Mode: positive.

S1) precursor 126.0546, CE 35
53.038: 8 C4H5+
54.034: 2 C3H4N+
55.054: 3 C4H7+
56.049: 5 C3H6N+
57.033: 1 C3H5O+
58.065: 1
70.065: 3 C4H8N+
71.012: 7 C3H3O2+
80.049: 4 C5H6N+
81.033: 5 C5H5O+
98.059: 1 C5H8NO+
108.044: 4 C6H6NO+
109.028: 2 C6H5O2+
126.054: 100 precursor
Assignment: C6H8NO2+; most likely C6H7NO2 as [M+H]+. No structure assigned. (p = 0.99). RT = 4.8 min.
Candidates for C6H7NO2 [M+H]+, with the chance of each: 6% 2-methyl-4H-1,4-oxazepin-5-one, CC1=CNC(=O)C=CO1; 4% Cc1occc(=O)c1N (in silico); 3% Cc1c(N)occc1=O (in silico); 87% something else

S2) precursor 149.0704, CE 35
65.038: 1
71.073: 1
94.065: 1
95.049: 3 C6H7O+
96.044: 1
104.049: 20 C7H6N+
108.044: 1
121.075: 1
126.054: 1
132.044: 37 C8H6NO+
132.068: 1
133.051: 1
149.070: 100 precursor
Assignment: Ion formula C8H9N2O+; adduct and structure open. (p = 1.00). RT = 4.8 min

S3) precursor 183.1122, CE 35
95.060: 13 C5H7N2+
97.075: 14 C5H9N2+
113.963: 12
123.091: 38 C7H11N2+
126.104: 10
137.107: 57 C8H13N2+
165.101: 100 C9H13N2O+
176.000: 10
183.112: 55 precursor
Assignment: C9H15N2O2+; most likely C9H14N2O2 as [M+H]+. No structure assigned. (p = 0.82). RT = 4.8 min

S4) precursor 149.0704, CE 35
53.078: 1
65.038: 2 C5H5+
82.924: 1
95.049: 3 C6H7O+
104.049: 17 C7H6N+
105.033: 1
108.044: 2 C6H6NO+
121.075: 1
126.054: 2
132.044: 36 C8H6NO+
149.070: 100 precursor
Assignment: Ion formula C8H9N2O+; adduct and structure open. (p = 1.00). RT = 4.9 min

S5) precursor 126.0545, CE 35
53.038: 7 C4H5+
54.034: 3 C3H4N+
55.054: 2 C4H7+
56.049: 5 C3H6N+
57.033: 2 C3H5O+
68.997: 2 C3HO2+
70.065: 3 C4H8N+
71.012: 7 C3H3O2+
80.049: 4 C5H6N+
81.033: 6 C5H5O+
98.060: 2 C5H8NO+
108.044: 5 C6H6NO+
109.028: 3 C6H5O2+
126.054: 100 precursor
Assignment: Ion formula C6H8NO2+; adduct and structure open. (p = 1.00). RT = 4.9 min

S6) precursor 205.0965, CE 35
52.057: 5
57.033: 5 C3H5O+
87.010: 5
132.044: 22 C8H6NO+
149.070: 17 C8H9N2O+
161.070: 19 C9H9N2O+
187.086: 45 C11H11N2O+
205.096: 100 precursor
Assignment: Ion formula C11H13N2O2+; adduct and structure open. (p = 1.00). RT = 4.9 min

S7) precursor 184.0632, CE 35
58.065: 2
60.080: 13 C3H10N+
70.065: 2
76.059: 1
78.897: 1
86.096: 5 C5H12N+
104.106: 100 C5H14NO+
174.847: 2
184.063: 26 precursor
Assignment: Ion formula C5H14NO4S+; adduct and structure open. (p = 1.00). RT = 4.9 min

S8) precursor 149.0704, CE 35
52.011: 3
60.014: 4
65.038: 7 C5H5+
95.049: 4 C6H7O+
104.049: 14 C7H6N+
105.033: 3 C7H5O+
108.044: 4 C6H6NO+
126.054: 8
132.044: 34 C8H6NO+
149.070: 100 precursor
Assignment: Ion formula C8H9N2O+; adduct and structure open. (p = 1.00). RT = 4.9 min

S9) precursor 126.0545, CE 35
53.038: 9 C4H5+
54.034: 3 C3H4N+
55.054: 3 C4H7+
56.049: 7 C3H6N+
57.033: 2 C3H5O+
68.997: 2 C3HO2+
70.065: 4 C4H8N+
71.012: 10 C3H3O2+
80.049: 4 C5H6N+
81.033: 8 C5H5O+
98.059: 2 C5H8NO+
108.044: 3 C6H6NO+
109.028: 3 C6H5O2+
126.054: 100 precursor
Assignment: Ion formula C6H8NO2+; adduct and structure open. (p = 1.00). RT = 4.9 min

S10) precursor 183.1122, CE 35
56.942: 11
70.065: 13 C4H8N+
74.005: 9
81.044: 11 C4H5N2+
82.052: 18
84.869: 12
88.874: 11
95.060: 16 C5H7N2+
113.963: 11
122.083: 9
123.091: 24 C7H11N2+
137.107: 65 C8H13N2+
165.101: 100 C9H13N2O+
183.112: 62 precursor
Assignment: C9H15N2O2+; most likely C9H14N2O2 as [M+H]+. No structure assigned. (p = 0.95). RT = 4.9 min.
Candidates for C9H14N2O2 [M+H]+, with the chance of each: 16% 6-(1H-imidazol-5-yl)hexanoic acid, O=C(O)CCCCCc1cnc[nH]1; 84% something else

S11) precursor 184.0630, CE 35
57.070: 5 C4H9+
58.902: 4
60.080: 12 C3H10N+
86.096: 6 C5H12N+
104.106: 100 C5H14NO+
112.142: 4
175.200: 4
Assignment: Ion formula C5H14NO4S+; adduct and structure open. (p = 1.00). RT = 4.9 min

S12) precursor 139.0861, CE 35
71.086: 4 C5H11+
83.060: 8 C4H7N2+
93.044: 4 C5H5N2+
95.060: 5 C5H7N2+
96.068: 7
98.984: 5
121.039: 11
121.075: 69 C7H9N2+
124.099: 5
139.086: 100 precursor
Assignment: C7H11N2O+; most likely C7H10N2O as [M+H]+. No structure assigned. (p = 0.96). RT = 5.0 min

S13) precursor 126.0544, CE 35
53.038: 8 C4H5+
54.034: 4 C3H4N+
55.018: 2 C3H3O+
55.054: 4 C4H7+
56.049: 6 C3H6N+
68.997: 2 C3HO2+
70.065: 5 C4H8N+
71.012: 8 C3H3O2+
80.049: 4 C5H6N+
81.033: 6 C5H5O+
98.060: 2 C5H8NO+
108.044: 4 C6H6NO+
109.028: 3 C6H5O2+
126.054: 100 precursor
Assignment: Ion formula C6H8NO2+; adduct and structure open. (p = 1.00). RT = 5.0 min

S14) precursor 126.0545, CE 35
53.038: 9 C4H5+
54.033: 3 C3H4N+
55.018: 2 C3H3O+
55.054: 3 C4H7+
56.049: 7 C3H6N+
57.033: 2 C3H5O+
68.997: 3 C3HO2+
70.065: 3 C4H8N+
71.012: 7 C3H3O2+
80.049: 4 C5H6N+
81.033: 6 C5H5O+
108.044: 3 C6H6NO+
109.028: 2 C6H5O2+
126.054: 100 precursor
Assignment: Ion formula C6H8NO2+; adduct and structure open. (p = 1.00). RT = 5.0 min

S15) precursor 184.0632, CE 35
53.980: 1
60.027: 1
60.080: 14 C3H10N+
84.044: 1
86.096: 4
98.926: 2
104.106: 100 C5H14NO+
139.123: 2
184.063: 29 precursor
Assignment: Ion formula C5H14NO4S+; adduct and structure open. (p = 1.00). RT = 5.0 min

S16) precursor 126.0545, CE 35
53.038: 8 C4H5+
54.033: 2 C3H4N+
55.017: 2 C3H3O+
55.054: 2 C4H7+
56.049: 7 C3H6N+
57.033: 2 C3H5O+
70.065: 3 C4H8N+
71.012: 7 C3H3O2+
80.049: 6 C5H6N+
81.033: 7 C5H5O+
84.055: 3
108.044: 3 C6H6NO+
109.028: 2 C6H5O2+
126.054: 100 precursor
Assignment: C6H8NO2+; most likely C6H7NO2 as [M+H]+. No structure assigned. (p = 0.98). RT = 5.1 min.
Candidates for C6H7NO2 [M+H]+, with the chance of each: 6% 2-methyl-4H-1,4-oxazepin-5-one, CC1=CNC(=O)C=CO1; 4% Cc1occc(=O)c1N (in silico); 3% Cc1c(N)occc1=O (in silico); 87% something else

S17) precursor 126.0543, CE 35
53.038: 9 C4H5+
54.034: 5 C3H4N+
55.054: 3 C4H7+
56.049: 8 C3H6N+
57.033: 3 C3H5O+
70.065: 4 C4H8N+
71.012: 7 C3H3O2+
80.049: 4 C5H6N+
81.033: 8 C5H5O+
84.055: 4
108.044: 3 C6H6NO+
108.055: 3
109.028: 2 C6H5O2+
126.054: 100 precursor
Assignment: C6H8NO2+; most likely C6H7NO2 as [M+H]+. No structure assigned. (p = 0.98). RT = 5.1 min.
Candidates for C6H7NO2 [M+H]+, with the chance of each: 6% 2-methyl-4H-1,4-oxazepin-5-one, CC1=CNC(=O)C=CO1; 4% Cc1occc(=O)c1N (in silico); 3% Cc1c(N)occc1=O (in silico); 87% something else

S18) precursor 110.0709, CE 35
69.044: 35 C3H5N2+
69.963: 10
70.029: 9
85.024: 9
110.071: 100 precursor
Assignment: Ion formula C5H8N3+; adduct and structure open. (p = 1.00). RT = 5.1 min

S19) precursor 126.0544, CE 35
53.038: 8 C4H5+
54.034: 5 C3H4N+
55.054: 3 C4H7+
56.049: 7 C3H6N+
57.033: 3 C3H5O+
70.065: 4 C4H8N+
71.012: 8 C3H3O2+
80.049: 4 C5H6N+
81.033: 8 C5H5O+
84.055: 2
98.059: 2 C5H8NO+
108.044: 4 C6H6NO+
109.028: 3 C6H5O2+
126.054: 100 precursor
Assignment: C6H8NO2+; most likely C6H7NO2 as [M+H]+. No structure assigned. (p = 0.99). RT = 5.2 min.
Candidates for C6H7NO2 [M+H]+, with the chance of each: 6% 2-methyl-4H-1,4-oxazepin-5-one, CC1=CNC(=O)C=CO1; 4% Cc1occc(=O)c1N (in silico); 3% Cc1c(N)occc1=O (in silico); 87% something else

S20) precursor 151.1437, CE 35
58.065: 19 C3H8N+
59.073: 27
76.075: 100 C3H10NO+
89.059: 1
Assignment: Ion formula C6H19N2O2+; adduct and structure open. (p = 1.00). RT = 5.2 min

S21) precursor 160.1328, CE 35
53.896: 4
55.054: 91 C4H7+
58.065: 6 C3H8N+
59.049: 17 C3H7O+
60.080: 68 C3H10N+
63.063: 5
83.049: 12 C5H7O+
93.036: 5
101.059: 71 C5H9O2+
102.127: 4 C6H16N+
140.975: 4
160.132: 100 precursor
Assignment: Ion formula C8H18NO2+; adduct and structure open. (p = 1.00). RT = 5.2 min

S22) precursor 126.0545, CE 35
53.038: 9 C4H5+
54.034: 5 C3H4N+
55.054: 4 C4H7+
56.049: 6 C3H6N+
57.033: 2 C3H5O+
68.997: 2 C3HO2+
70.065: 4 C4H8N+
71.012: 8 C3H3O2+
80.049: 4 C5H6N+
81.033: 7 C5H5O+
98.060: 3 C5H8NO+
108.044: 4 C6H6NO+
109.028: 3 C6H5O2+
126.054: 100 precursor
Assignment: C6H8NO2+; most likely C6H7NO2 as [M+H]+. No structure assigned. (p = 0.99). RT = 5.2 min.
Candidates for C6H7NO2 [M+H]+, with the chance of each: 6% 2-methyl-4H-1,4-oxazepin-5-one, CC1=CNC(=O)C=CO1; 4% Cc1occc(=O)c1N (in silico); 3% Cc1c(N)occc1=O (in silico); 87% something else

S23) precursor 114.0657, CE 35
57.044: 6 C2H5N2+
58.030: 5
64.090: 5
70.005: 6
86.071: 25 C3H8N3+
114.066: 100 precursor
Assignment: C4H8N3O+; most likely C4H7N3O as [M+H]+. No structure assigned. (p = 0.92). RT = 5.2 min.
Candidates for C4H7N3O [M+H]+, with the chance of each: 15% 3,4-dimethyl-1H-1,2,4-triazol-5-one, Cc1n[nH]c(=O)n1C; 6% Creatinine, CN1CC(=O)NC1=N; 79% something else

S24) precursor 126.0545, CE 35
53.038: 9 C4H5+
54.033: 5 C3H4N+
55.054: 2 C4H7+
56.049: 3 C3H6N+
56.964: 2
57.033: 2 C3H5O+
70.065: 3 C4H8N+
71.012: 7 C3H3O2+
80.049: 4 C5H6N+
81.033: 7 C5H5O+
98.059: 2 C5H8NO+
108.044: 4 C6H6NO+
109.028: 2 C6H5O2+
126.054: 100 precursor
Assignment: C6H8NO2+; most likely C6H7NO2 as [M+H]+. No structure assigned. (p = 0.97). RT = 5.3 min.
Candidates for C6H7NO2 [M+H]+, with the chance of each: 6% 2-methyl-4H-1,4-oxazepin-5-one, CC1=CNC(=O)C=CO1; 4% Cc1occc(=O)c1N (in silico); 3% Cc1c(N)occc1=O (in silico); 87% something else

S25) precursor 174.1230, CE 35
52.951: 11
69.045: 11 C3H5N2+
71.060: 25 C3H7N2+
75.063: 13
86.060: 15 C4H8NO+
87.044: 35 C4H7O2+
113.971: 13
174.123: 100 precursor
Assignment: Ion formula C7H16N3O2+; adduct and structure open. (p = 1.00). RT = 5.3 min.
Candidates for C7H15N3O2 [M+H]+, with the chance of each: 7% 4-[[amino(dimethylamino)methylidene]amino]butanoic acid, CN(C)C(N)=NCCCC(=O)O; 5% CN=C(NC)NCCCC(=O)O (in silico); 88% something else

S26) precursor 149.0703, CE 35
54.025: 2
65.038: 6 C5H5+
71.073: 3
74.929: 2
77.038: 3 C6H5+
95.049: 4 C6H7O+
104.049: 16 C7H6N+
105.044: 2
108.044: 4 C6H6NO+
121.028: 3
126.054: 7
132.044: 54 C8H6NO+
134.058: 5
149.070: 100 precursor
Assignment: C8H9N2O+; most likely C8H8N2O as [M+H]+. No structure assigned. (p = 0.94). RT = 5.3 min

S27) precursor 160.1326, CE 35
55.054: 85 C4H7+
58.065: 4 C3H8N+
59.049: 17 C3H7O+
59.073: 1
60.080: 65 C3H10N+
73.064: 1
83.049: 12 C5H7O+
101.059: 67 C5H9O2+
114.100: 1
121.032: 1
147.858: 1
160.132: 100 precursor
Assignment: Ion formula C8H18NO2+; adduct and structure open. (p = 1.00). RT = 5.3 min

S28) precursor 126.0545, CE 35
53.038: 9 C4H5+
54.034: 4 C3H4N+
55.018: 2 C3H3O+
55.054: 2 C4H7+
56.049: 6 C3H6N+
57.033: 1 C3H5O+
68.997: 2 C3HO2+
70.065: 3 C4H8N+
71.012: 7 C3H3O2+
80.049: 4 C5H6N+
81.033: 6 C5H5O+
81.035: 2
108.044: 3 C6H6NO+
126.054: 100 precursor
Assignment: C6H8NO2+; most likely C6H7NO2 as [M+H]+. No structure assigned. (p = 0.99). RT = 5.3 min.
Candidates for C6H7NO2 [M+H]+, with the chance of each: 6% 2-methyl-4H-1,4-oxazepin-5-one, CC1=CNC(=O)C=CO1; 4% Cc1occc(=O)c1N (in silico); 3% Cc1c(N)occc1=O (in silico); 87% something else

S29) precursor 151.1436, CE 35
55.950: 4
58.065: 19 C3H8N+
59.073: 19
63.011: 3
74.939: 3
76.075: 100 C3H10NO+
103.135: 3
107.049: 20
134.060: 7
Assignment: Ion formula C6H19N2O2+; adduct and structure open. (p = 1.00). RT = 5.3 min

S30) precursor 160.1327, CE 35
51.964: 2
53.987: 3
55.054: 97 C4H7+
55.930: 3
58.065: 3
59.049: 20 C3H7O+
60.080: 62 C3H10N+
83.049: 11 C5H7O+
96.006: 2
101.059: 69 C5H9O2+
160.132: 100 precursor
Assignment: Ion formula C8H18NO2+; adduct and structure open. (p = 1.00). RT = 5.3 min

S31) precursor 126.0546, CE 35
53.038: 8 C4H5+
54.034: 4 C3H4N+
55.017: 3 C3H3O+
55.054: 3 C4H7+
56.049: 6 C3H6N+
57.033: 2 C3H5O+
68.997: 2 C3HO2+
70.065: 4 C4H8N+
71.012: 8 C3H3O2+
80.049: 3 C5H6N+
81.033: 5 C5H5O+
108.044: 4 C6H6NO+
109.028: 3 C6H5O2+
126.054: 100 precursor
Assignment: C6H8NO2+; most likely C6H7NO2 as [M+H]+. No structure assigned. (p = 0.99). RT = 5.4 min.
Candidates for C6H7NO2 [M+H]+, with the chance of each: 6% 2-methyl-4H-1,4-oxazepin-5-one, CC1=CNC(=O)C=CO1; 4% Cc1occc(=O)c1N (in silico); 3% Cc1c(N)occc1=O (in silico); 87% something else

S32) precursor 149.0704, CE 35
65.038: 1
95.049: 6 C6H7O+
96.088: 1
100.139: 1
104.049: 14 C7H6N+
105.044: 1
108.044: 1
120.163: 1
121.028: 1
126.054: 2
132.044: 60 C8H6NO+
149.070: 100 precursor
Assignment: Ion formula C8H9N2O+; adduct and structure open. (p = 1.00). RT = 5.4 min

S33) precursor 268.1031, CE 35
73.881: 1
136.061: 100 C5H6N5+
195.087: 1
268.103: 5 precursor
Assignment: Ion formula C10H14N5O4+; adduct and structure open. (p = 0.99). RT = 5.4 min.
Candidates for C10H13N5O4 [M+H]+, with the chance of each: 15% 2-(hydroxymethyl)-5-(2-imino-1H-purin-9-yl)oxolane-3,4-diol, N=c1nc2c(c[nH]1)ncn2C1OC(CO)C(O)C1O; 6% Adenosine, Nc1ncnc2c1ncn2C1OC(CO)C(O)C1O; 5% 2-(6-aminopurin-9-yl)-5-methoxyoxolane-3,4-diol, COC1OC(n2cnc3c(N)ncnc32)C(O)C1O; 74% something else

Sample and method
Sample origin: Homo sapiens
Mass spectrometer: Obitrap ID-X Tribrid
Time: 219 days post-mortem
Material: tibial bone
Decomposition stage: Skeletonised
Method: HILIC, positive ESI, metabolomics
Clinical group: deceased body donor
Study: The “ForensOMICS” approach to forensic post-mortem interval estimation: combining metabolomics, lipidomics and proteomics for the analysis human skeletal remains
